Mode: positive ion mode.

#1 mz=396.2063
• 130.0649 (100) (C9H8N+)
• 267.1483 (24) (C17H19N2O+)
• 138.0909 (19) (C8H12NO+)
• 121.0648 (5) (C8H9O+)
-> C26H26N3O+; most likely C26H25N3O as [M+H]+. No structure assigned. Likely class: Indoles and derivatives. Confidence 0.96. It comes off at 9.9 min.

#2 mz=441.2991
• 441.2990 (100) (C28H41O4+ (precursor))
• 423.2882 (91) (C28H39O3+ (H2O lost))
• 269.1891 (80) (C19H25O+)
• 405.2780 (50) (C28H37O2+ (2 H2O lost))
• 67.0546 (49) (C5H7+)
• 95.0493 (48) (C6H7O+)
• 253.1941 (35) (C19H25+)
• 251.1788 (33) (C19H23+)
• 157.1006 (15) (C12H13+)
• 271.2053 (15) (C19H27O+)
• 159.1164 (14) (C12H15+)
• 123.0440 (14) (C7H7O2+)
• 109.1011 (13) (C8H13+)
• 145.1006 (12) (C11H13+)
• 209.1308 (11)
• 183.1165 (11) (C14H15+)
• 107.0854 (11) (C8H11+)
• 199.1479 (10) (C15H19+)
-> Composition C28H41O4+; not identified further. Likely class: Steroids and steroid derivatives. Confidence 1.00. It comes off at 9.3 min.

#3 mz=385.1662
• 385.1658 (100) (C20H22FN4O3+ (precursor))
• 367.1559 (25) (C20H20FN4O2+ (H2O lost))
• 275.0568 (23) (C12H8FN4O3+)
• 349.1446 (8) (C20H18FN4O+ (2 H2O lost))
• 349.1965 (4)
• 67.8995 (4)
• 365.1389 (3)
• 257.0471 (2) (C12H6FN4O2+)
• 298.0722 (2)
• 96.9958 (2)
• 331.1361 (1)
• 347.1300 (1)
• 252.0947 (1)
• 61.9480 (1)
• 168.0486 (1)
• 81.0639 (1)
-> Level 4: C20H21FN4O3 | [M+H]+. It comes off at 9.8 min.

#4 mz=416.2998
• 416.2990 (100) (C22H42NO6+ (precursor))
• 146.0807 (22) (C6H12NO3+)
• 398.2894 (14) (C22H40NO5+ (H2O lost))
• 100.0758 (12) (C5H10NO+)
• 68.0046 (2)
• 68.0005 (1)
• 128.0702 (1)
• 82.0652 (1)
• 201.1636 (1)
• 273.8250 (1)
• 380.2787 (1)
-> Ion formula probably C22H42NO6+. Confidence 0.65. It comes off at 9.4 min.

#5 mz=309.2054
• 291.1946 (100) (C18H27O3+ (H2O lost))
• 273.1841 (76) (C18H25O2+ (2 H2O lost))
• 309.2049 (21) (C18H29O4+ (precursor))
• 245.1890 (12) (C17H25O+ (CH2O2 + H2O lost))
• 263.2001 (11) (C17H27O2+ (CH2O2 lost))
• 255.1738 (6) (C18H23O+ (3 H2O lost))
• 81.0701 (5) (C6H9+)
• 161.0957 (5)
• 123.0803 (4)
• 119.0856 (4) (C9H11+)
• 219.1382 (4)
• 227.1791 (4) (C17H23+ (CH6O4 lost))
• 105.0699 (3) (C8H9+)
• 93.0700 (3) (C7H9+)
• 95.0857 (3) (C7H11+)
• 163.1112 (3) (C11H15O+)
• 165.0906 (3) (C10H13O2+)
• 125.0962 (3)
-> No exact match. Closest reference: Dehydrocholic acid, CC(CCC(=O)O)C1CCC2C3C(=O)CC4CC(=O)CCC4(C)C3CC(=O)C12C ([M+H-H2O]+ 385.2373), shifted by -76.0313 (-C6H4). (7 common, 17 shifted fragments) Ion formula C18H29O4+. The scaffold is a hypothesis. It comes off at 10.5 min.

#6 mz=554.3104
• 536.2994 (100) (C32H42NO6+ (H2O lost))
• 95.0493 (17) (C6H7O+)
• 281.1528 (16) (C19H21O2+)
• 67.0547 (14) (C5H7+)
• 554.3091 (14) (C32H44NO7+ (precursor))
• 84.0446 (13) (C4H6NO+)
• 382.2011 (8) (C23H28NO4+)
• 218.0804 (7) (C12H12NO3+)
• 424.2480 (4) (C26H34NO4+)
• 283.1686 (4)
• 435.2520 (3)
• 123.0440 (3)
• 137.0594 (3)
• 107.0854 (3)
• 417.2429 (2)
-> Ion formula probably C32H44NO7+. Confidence 0.83. It comes off at 10.0 min.

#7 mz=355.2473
• 355.2472 (100) (C20H35O5+ (precursor))
• 277.2154 (67) (C18H29O2+ (C2H6O3 lost))
• 135.1165 (64) (C10H15+)
• 121.1010 (61) (C9H13+)
• 81.0703 (56) (C6H9+)
• 99.0807 (42) (C6H11O+)
• 67.0547 (34) (C5H7+)
• 95.0858 (33) (C7H11+)
• 93.0701 (30) (C7H9+)
• 295.2263 (28) (C18H31O3+ (C2H4O2 lost))
• 107.0855 (22) (C8H11+)
• 149.1321 (20) (C11H17+)
• 259.2046 (18) (C18H27O+ (C2H8O4 lost))
• 85.0651 (18) (C5H9O+)
• 71.0496 (15) (C4H7O+)
• 109.1012 (14) (C8H13+)
• 308.8976 (14)
• 331.9138 (13)
-> Composition C20H35O5+; not identified further. Confidence 1.00. It comes off at 10.9 min.

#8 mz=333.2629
• 279.2310 (100) (C18H31O2+ (3 H2O lost))
• 297.2417 (45) (C18H33O3+ (2 H2O lost))
• 261.2204 (24) (C18H29O+ (H8O4 lost))
• 95.0857 (22) (C7H11+)
• 81.0702 (19) (C6H9+)
• 109.1012 (17) (C8H13+)
• 123.1166 (11) (C9H15+)
• 67.0547 (9) (C5H7+)
• 243.2099 (7) (C18H27+ (H10O5 lost))
• 137.1322 (7) (C10H17+)
• 121.1012 (6) (C9H13+)
• 135.1166 (5) (C10H15+)
• 161.1318 (5) (C12H17+)
• 147.1162 (5) (C11H15+)
• 97.1013 (4)
• 69.0703 (4)
• 149.1317 (4)
• 83.0857 (4)
-> C18H37O5+; most likely C18H36O5 as [M+H]+. No structure assigned. Likely class: Fatty Acyls. Confidence 0.97. It comes off at 10.2 min.

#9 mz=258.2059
• 240.1952 (100) (C14H26NO2+ (H2O lost))
• 170.1171 (45) (C9H16NO2+ (C5H12O lost))
• 71.0859 (35) (C5H11+)
• 88.1123 (12) (C5H14N+)
• 258.2060 (12) (C14H28NO3+ (precursor))
• 152.1066 (7)
• 212.2002 (3)
-> C14H28NO3+; most likely C14H27NO3 as [M+H]+. No structure assigned. Likely class: Fatty Acyls. Confidence 0.96. It comes off at 10.5 min.
Possible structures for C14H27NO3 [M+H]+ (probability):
- 9-oxo-9-(pentylamino)nonanoic acid, CCCCCNC(=O)CCCCCCCC(=O)O (0.26)
- CCC(C)CNC(=O)CCCCCCCC(=O)O (in silico) (0.07)
- not listed (0.67)

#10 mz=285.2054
• 249.1842 (100) (C16H25O2+ (2 H2O lost))
• 267.1947 (16) (C16H27O3+ (H2O lost))
• 121.1011 (15) (C9H13+)
• 285.2055 (12) (C16H29O4+ (precursor))
• 231.1736 (8) (C16H23O+ (3 H2O lost))
• 93.0702 (7) (C7H9+)
• 107.0856 (7) (C8H11+)
• 135.1167 (7) (C10H15+)
• 213.1630 (7) (C16H21+ (H8O4 lost))
• 147.1161 (4) (C11H15+)
• 133.1010 (4) (C10H13+)
• 137.0957 (4) (C9H13O+)
• 81.0702 (3) (C6H9+)
• 131.0850 (3) (C10H11+)
• 151.1114 (3) (C10H15O+)
• 203.1789 (3) (C15H23+ (CH6O4 lost))
• 95.0855 (3) (C7H11+)
• 67.0546 (2) (C5H7+)
-> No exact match. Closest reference: FA 18:2;O3 ([M+H-H2O]+ 311.2217), shifted by -26.0157 (-C2H2). 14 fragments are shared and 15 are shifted. Ion formula C16H29O4+. The formula is firmer than the structure. It comes off at 10.5 min.

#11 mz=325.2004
• 307.1895 (100) (C18H27O4+ (H2O lost))
• 289.1790 (47) (C18H25O3+ (2 H2O lost))
• 325.1991 (21) (C18H29O5+ (precursor))
• 171.1014 (9)
• 125.0959 (8) (C8H13O+)
• 137.0959 (7) (C9H13O+)
• 135.0804 (7)
• 121.0648 (6) (C8H9O+)
• 163.0750 (6)
• 109.1013 (6) (C8H13+)
• 189.1113 (6) (C9H17O4+)
• 107.0858 (6) (C8H11+)
• 271.1690 (5) (C18H23O2+ (3 H2O lost))
• 67.0547 (5)
• 261.1837 (5) (C17H25O2+ (CH2O2 + H2O lost))
• 243.1736 (4)
• 97.1015 (4) (C7H13+)
• 81.0337 (4)
-> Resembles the [M+H]+ spectrum of FA 18:3;O2 (m/z 311.2217); the precursor differs by +O -H2. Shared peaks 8, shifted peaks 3. So [M+H]+ of C18H28O5. Treat the relationship as a lead only. It comes off at 10.8 min.

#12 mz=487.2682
• 469.2573 (100) (C28H37O6+ (H2O lost))
• 487.2626 (16)
• 319.1901 (11) (C19H27O4+)
• 151.0753 (11) (C9H11O2+)
• 301.1791 (9) (C19H25O3+)
• 95.0494 (8) (C6H7O+)
• 67.0548 (7) (C5H7+)
• 317.1731 (6)
• 161.1315 (5) (C12H17+)
• 315.1574 (5)
• 451.2440 (4)
• 433.2351 (4)
• 107.0855 (4)
• 131.0852 (4)
• 135.1161 (4)
• 283.1678 (3)
• 201.1261 (3)
• 105.0698 (3)
-> Composition C28H39O7+; not identified further. Confidence 0.99. It comes off at 9.7 min.

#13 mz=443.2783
• 271.1684 (100) (C18H23O2+)
• 95.0493 (78) (C6H7O+)
• 443.2794 (61) (C27H39O5+ (precursor))
• 67.0547 (58) (C5H7+)
• 253.1578 (31) (C18H21O+)
• 407.2569 (12) (C27H35O3+ (2 H2O lost))
• 313.2158 (11) (C21H29O2+)
• 97.0650 (11) (C6H9O+)
• 145.1009 (10) (C11H13+)
• 389.2473 (10) (C27H33O2+ (3 H2O lost))
• 65.0391 (9) (C5H5+)
• 175.1115 (7) (C12H15O+)
• 425.2690 (7) (C27H37O4+ (H2O lost))
• 67.9294 (6)
• 107.0856 (6) (C8H11+)
• 255.1740 (5) (C18H23O+)
• 341.2482 (5)
• 187.1483 (5) (C14H19+)
-> Composition C27H39O5+; not identified further. Likely class: Steroids and steroid derivatives. Confidence 1.00. It comes off at 10.6 min.
Possible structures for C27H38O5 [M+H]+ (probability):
- CC1=C(CO)C(=O)OC(C(C)C2CCC3C4CCC5=C(C(=O)CC(O)C5)C4CCC23C)C1 (in silico) (0.07)
- CC1=C(CO)C(=O)OC(C(C)C2CCC3C4CC(=O)C5=C(CCC(O)C5)C4CCC23C)C1 (in silico) (0.05)
- not listed (0.88)

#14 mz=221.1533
• 221.1530 (100) (C14H21O2+ (precursor))
• 93.0701 (50) (C7H9+)
• 203.1425 (34) (C14H19O+ (H2O lost))
• 175.1475 (19) (C13H19+ (CH2O2 lost))
• 185.1319 (17) (C14H17+ (2 H2O lost))
• 119.0854 (16) (C9H11+)
• 137.0958 (12) (C9H13O+ (C5H8O lost))
• 121.1011 (12) (C9H13+)
• 67.0547 (10) (C5H7+)
• 79.0545 (10) (C6H7+)
• 107.0854 (9) (C8H11+)
• 123.0803 (9) (C8H11O+ (C6H10O lost))
• 161.1317 (8) (C12H17+ (C2H4O2 lost))
• 81.0701 (7) (C6H9+)
• 95.0856 (5) (C7H11+)
• 91.0543 (5) (C7H7+)
• 97.0648 (4) (C6H9O+)
• 175.1115 (4) (C12H15O+ (C2H6O lost))
-> Composition C14H21O2+; not identified further. Confidence 1.00. It comes off at 11.1 min.

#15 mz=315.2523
• 279.2311 (100) (C18H31O2+ (2 H2O lost))
• 297.2413 (56) (C18H33O3+ (H2O lost))
• 261.2205 (21) (C18H29O+ (3 H2O lost))
• 95.0856 (20) (C7H11+)
• 81.0702 (17) (C6H9+)
• 109.1012 (14) (C8H13+)
• 315.2484 (12)
• 123.1166 (10) (C9H15+)
• 212.2005 (9)
• 67.0546 (9) (C5H7+)
• 297.1486 (8)
• 243.2106 (8) (C18H27+ (H8O4 lost))
• 121.1010 (8) (C9H13+)
• 151.0748 (6) (C9H11O2+)
• 135.1162 (6) (C10H15+)
• 161.1314 (6) (C12H17+)
• 137.1323 (5) (C10H17+)
• 179.1424 (5)
-> Composition C18H35O4+; not identified further. Confidence 1.00. It comes off at 10.2 min.

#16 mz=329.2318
• 293.2105 (100) (C18H29O3+ (2 H2O lost))
• 185.1167 (93) (C10H17O3+)
• 275.1997 (75) (C18H27O2+ (3 H2O lost))
• 203.1273 (39) (C10H19O4+)
• 282.8822 (31)
• 264.8719 (30)
• 109.1011 (29) (C8H13+)
• 71.0495 (28) (C4H7O+)
• 121.1012 (26) (C9H13+)
• 311.2206 (26) (C18H31O4+ (H2O lost))
• 139.1114 (25) (C9H15O+)
• 69.0702 (23) (C5H9+)
• 125.0962 (22) (C8H13O+)
• 83.0856 (19) (C6H11+)
• 81.0700 (19) (C6H9+)
• 85.0650 (18) (C5H9O+)
• 98.9842 (17)
• 107.0854 (17) (C8H11+)
-> Composition C18H33O5+; not identified further. Confidence 0.94. It comes off at 10.4 min.

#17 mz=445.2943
• 445.2938 (100) (C27H41O5+ (precursor))
• 127.1116 (71) (C8H15O+)
• 427.2833 (32) (C27H39O4+ (H2O lost))
• 409.2724 (13) (C27H37O3+ (2 H2O lost))
• 123.1167 (13) (C9H15+)
• 109.1012 (12) (C8H13+)
• 317.1728 (9)
• 95.0856 (6) (C7H11+)
• 135.1164 (6) (C10H15+)
• 159.1164 (5) (C12H15+)
• 327.2678 (4) (C23H35O+)
• 113.0961 (4) (C7H13O+)
• 149.1318 (4) (C11H17+)
• 381.2791 (3) (C26H37O2+ (CH2O2 + H2O lost))
• 391.2626 (3) (C27H35O2+ (3 H2O lost))
• 99.0805 (3) (C6H11O+)
• 199.1479 (3) (C15H19+)
• 299.1638 (3) (C19H23O3+)
-> Composition C27H41O5+; not identified further. Confidence 0.99. It comes off at 10.9 min.

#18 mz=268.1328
• 131.0489 (100) (C9H7O+)
• 268.1324 (38) (C17H18NO2+ (precursor))
• 121.0647 (25) (C8H9O+)
-> Composition C17H18NO2+; not identified further. Likely class: Cinnamic acids and derivatives. Confidence 1.00. It comes off at 10.2 min.

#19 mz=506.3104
• 489.2827 (100) (C28H41O7+ (NH3 lost))
• 317.1746 (47) (C19H25O4+)
• 95.0493 (16) (C6H7O+)
• 506.3059 (14) (C28H44NO7+ (precursor))
• 471.2699 (9)
• 281.1524 (8)
• 67.0547 (7) (C5H7+)
• 453.2638 (5) (C28H37O5+ (2 H2O + NH3 lost))
• 359.2213 (5) (C22H31O4+)
• 320.6776 (5)
• 77.9915 (4)
• 324.2039 (4)
• 68.0767 (4)
-> Ion formula probably C28H44NO7+. Confidence 0.79. It comes off at 10.0 min.

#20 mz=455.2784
• 283.1684 (100) (C19H23O2+)
• 455.2779 (81) (C28H39O5+ (precursor))
• 95.0493 (42) (C6H7O+)
• 67.0547 (36) (C5H7+)
• 437.2680 (19) (C28H37O4+ (H2O lost))
• 265.1580 (14) (C19H21O+)
• 419.2567 (9) (C28H35O3+ (2 H2O lost))
• 285.1847 (7) (C19H25O2+)
• 247.1477 (7) (C19H19+)
• 171.0805 (6) (C12H11O+)
• 325.2144 (6)
• 65.0391 (5) (C5H5+)
• 401.2462 (5) (C28H33O2+ (3 H2O lost))
• 67.8957 (4)
• 133.1008 (3)
• 107.0855 (3)
• 391.2625 (3)
• 267.1736 (3)
-> C28H39O5+; most likely C28H38O5 as [M+H]+. No structure assigned. Likely class: Steroids and steroid derivatives. Confidence 0.94. It comes off at 9.8 min.

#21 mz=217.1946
• 217.1945 (100) (C16H25+ (precursor))
• 135.1165 (13) (C10H15+ (C6H10 lost))
• 121.1010 (13) (C9H13+ (C7H12 lost))
• 133.1010 (11) (C10H13+ (C6H12 lost))
• 161.1320 (11) (C12H17+ (C4H8 lost))
• 147.1165 (11) (C11H15+ (C5H10 lost))
• 119.0855 (6) (C9H11+ (C7H14 lost))
• 175.1477 (6) (C13H19+ (C3H6 lost))
• 95.0857 (6) (C7H11+)
• 109.1013 (6) (C8H13+)
• 81.0701 (5) (C6H9+)
• 107.0855 (4) (C8H11+)
• 123.1165 (4) (C9H15+ (C7H10 lost))
• 105.0699 (3) (C8H9+)
• 93.0701 (3) (C7H9+)
• 189.1630 (3) (C14H21+ (C2H4 lost))
• 149.1320 (2) (C11H17+ (C5H8 lost))
• 67.0547 (2) (C5H7+)
-> Composition C16H25+; not identified further. Confidence 1.00. It comes off at 10.7 min.

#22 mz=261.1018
• 261.1019 (100) (C17H13N2O+ (precursor))
• 144.0441 (76) (C9H6NO+)
• 243.1756 (2)
• 119.0853 (2)
-> C17H13N2O+; most likely C17H12N2O as [M+H]+. No structure assigned. Confidence 0.96. It comes off at 10.5 min.
Possible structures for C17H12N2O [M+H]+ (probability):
- bis(1H-indol-3-yl)methanone, O=C(c1c[nH]c2ccccc12)c1c[nH]c2ccccc12 (0.07)
- bis(1H-indol-2-yl)methanone, O=C(c1cc2ccccc2[nH]1)c1cc2ccccc2[nH]1 (0.04)
- not listed (0.89)

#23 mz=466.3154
• 466.3150 (100) (C26H44NO6+ (precursor))
• 406.2943 (15) (C24H40NO4+ (C2H4O2 lost))
• 121.0646 (13) (C8H9O+)
• 388.2831 (11) (C24H38NO3+ (C2H6O3 lost))
• 448.3046 (8) (C26H42NO5+ (H2O lost))
• 301.1064 (6)
• 328.2472 (4) (C18H34NO4+)
• 67.9339 (3)
• 268.2259 (3) (C16H30NO2+)
• 346.2581 (2) (C18H36NO5+)
• 329.0978 (1)
-> Composition C26H44NO6+; not identified further. Confidence 0.95. It comes off at 9.3 min.

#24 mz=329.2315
• 185.1169 (100) (C10H17O3+)
• 275.2004 (80) (C18H27O2+ (3 H2O lost))
• 293.2075 (68)
• 121.1012 (39) (C9H13+)
• 311.2340 (38)
• 203.1278 (33) (C10H19O4+)
• 71.0497 (33) (C4H7O+)
• 109.1015 (32) (C8H13+)
• 139.1118 (32) (C9H15O+)
• 93.0701 (26) (C7H9+)
• 107.0855 (21) (C8H11+)
• 67.0545 (19) (C5H7+)
• 85.0651 (19) (C5H9O+)
• 81.0703 (19) (C6H9+)
• 189.1115 (18) (C9H17O4+)
• 253.1937 (18)
• 125.0960 (18) (C8H13O+)
• 271.2055 (18)
-> Composition C18H33O5+; not identified further. Confidence 0.94. It comes off at 9.5 min.

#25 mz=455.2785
• 265.1580 (100) (C19H21O+)
• 283.1686 (47) (C19H23O2+)
• 95.0492 (33) (C6H7O+)
• 171.0801 (31) (C12H11O+)
• 67.0547 (29) (C5H7+)
• 455.2785 (28) (C28H39O5+ (precursor))
• 175.1112 (23) (C12H15O+)
• 419.2577 (20) (C28H35O3+ (2 H2O lost))
• 325.2156 (15) (C22H29O2+)
• 393.2414 (15) (C26H33O3+ (C2H6O2 lost))
• 239.1427 (13) (C17H19O+)
• 267.1731 (11) (C19H23O+)
• 121.0647 (9) (C8H9O+)
• 107.0854 (8) (C8H11+)
• 173.0961 (8) (C12H13O+)
• 147.0802 (7) (C10H11O+)
• 67.8972 (7)
• 375.2331 (6)
-> Composition C28H39O5+; not identified further. Likely class: Steroids and steroid derivatives. Confidence 0.99. It comes off at 9.5 min.

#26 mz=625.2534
• 325.1060 (100) (C19H17O5+)
• 625.2526 (71) (C36H37N2O8+ (precursor))
• 462.1900 (59) (C27H28NO6+)
• 351.0852 (52) (C20H15O6+)
• 307.0955 (27) (C19H15O4+)
• 293.0797 (14)
• 121.0647 (10) (C8H9O+)
• 488.1673 (9)
• 201.0540 (6) (C12H9O3+)
• 138.0910 (6)
• 265.0860 (5) (C17H13O3+)
• 297.1124 (4) (C18H17O4+)
• 279.1003 (2)
• 323.0911 (2)
• 462.2575 (2)
• 164.0700 (2)
• 299.1268 (2) (C18H19O4+)
-> Level 3: C36H36N2O8 | [M+H]+ | Grossamide or its isomer or isomer | COc1cc(C2Oc3c(OC)cc(C=CC(=O)NCCc4ccc(O)cc4)cc3C2C(=O)NCCc2ccc(O)cc2)ccc1O. Belongs to 2-arylbenzofuran flavonoids. It comes off at 10.5 min.

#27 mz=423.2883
• 423.2885 (100) (C28H39O3+ (precursor))
• 405.2776 (34) (C28H37O2+ (H2O lost))
• 253.1941 (28) (C19H25+)
• 251.1786 (15) (C19H23+)
• 159.1165 (11) (C12H15+)
• 157.1010 (11) (C12H13+)
• 199.1475 (10) (C15H19+)
• 269.1894 (10) (C19H25O+)
• 145.1006 (8) (C11H13+)
• 107.0855 (8) (C8H11+)
• 131.0853 (8) (C10H11+)
• 293.2245 (7)
• 123.0442 (7) (C7H7O2+)
• 185.1318 (6) (C14H17+)
• 387.2679 (6) (C28H35O+ (2 H2O lost))
• 109.1012 (6) (C8H13+)
• 155.0849 (6) (C12H11+)
• 95.0494 (6) (C6H7O+)
-> Composition C28H39O3+; not identified further. Likely class: Steroids and steroid derivatives. Confidence 1.00. It comes off at 9.3 min.

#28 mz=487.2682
• 315.1580 (100) (C19H23O4+)
• 487.2680 (90) (C28H39O7+ (precursor))
• 95.0493 (86) (C6H7O+)
• 297.1476 (81) (C19H21O3+)
• 67.0547 (73) (C5H7+)
• 175.1112 (16) (C12H15O+)
• 451.2462 (12) (C28H35O5+ (2 H2O lost))
• 213.1271 (11)
• 433.2368 (11) (C28H33O4+ (3 H2O lost))
• 185.1316 (11)
• 329.2095 (9)
• 65.0390 (9) (C5H5+)
• 339.1956 (8) (C22H27O3+)
• 311.2002 (8) (C21H27O2+)
• 107.0856 (7) (C8H11+)
• 281.1537 (7) (C19H21O2+)
• 469.2577 (6)
• 357.2066 (5) (C22H29O4+)
-> Level 3: related to the [M+H]+ ion of Dihydrowithaferin A, CC1=C(CO)C(=O)OC(C(C)C2CCC3C4CC5OC56C(O)CCC(=O)C6(C)C4CCC23C)C1, with +O -H2 (+13.9793 Da). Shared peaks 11, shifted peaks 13. So [M+H]+ of C28H38O7. The link is tentative. It comes off at 10.4 min.

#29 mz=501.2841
• 501.2837 (100) (C29H41O7+ (precursor))
• 311.1634 (99) (C20H23O3+)
• 329.1740 (98) (C20H25O4+)
• 95.0493 (96) (C6H7O+)
• 67.0547 (83) (C5H7+)
• 175.1112 (31) (C12H15O+)
• 293.1539 (18) (C20H21O2+)
• 295.1691 (14) (C20H23O2+)
• 447.2523 (13) (C29H35O4+ (3 H2O lost))
• 465.2619 (13) (C29H37O5+ (2 H2O lost))
• 213.1272 (12) (C15H17O+)
• 65.0390 (11) (C5H5+)
• 185.1321 (11) (C14H17+)
• 371.2206 (10) (C23H31O4+)
• 329.2091 (9)
• 335.2007 (8) (C23H27O2+)
• 483.2732 (8) (C29H39O6+ (H2O lost))
• 353.2104 (8) (C23H29O3+)
-> C29H41O7+; most likely C29H40O7 as [M+H]+. No structure assigned. Likely class: Steroids and steroid derivatives. Confidence 0.82. It comes off at 11.0 min.

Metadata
Species: Solanum caavurana
Acquired on: Q Exactive Plus
Preparation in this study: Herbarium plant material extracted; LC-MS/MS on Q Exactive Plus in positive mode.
Method: positive mode, Q Exactive Plus
Material: herbarium plant specimen
Study: RFA Herbarium Solanum samples 2018
Repository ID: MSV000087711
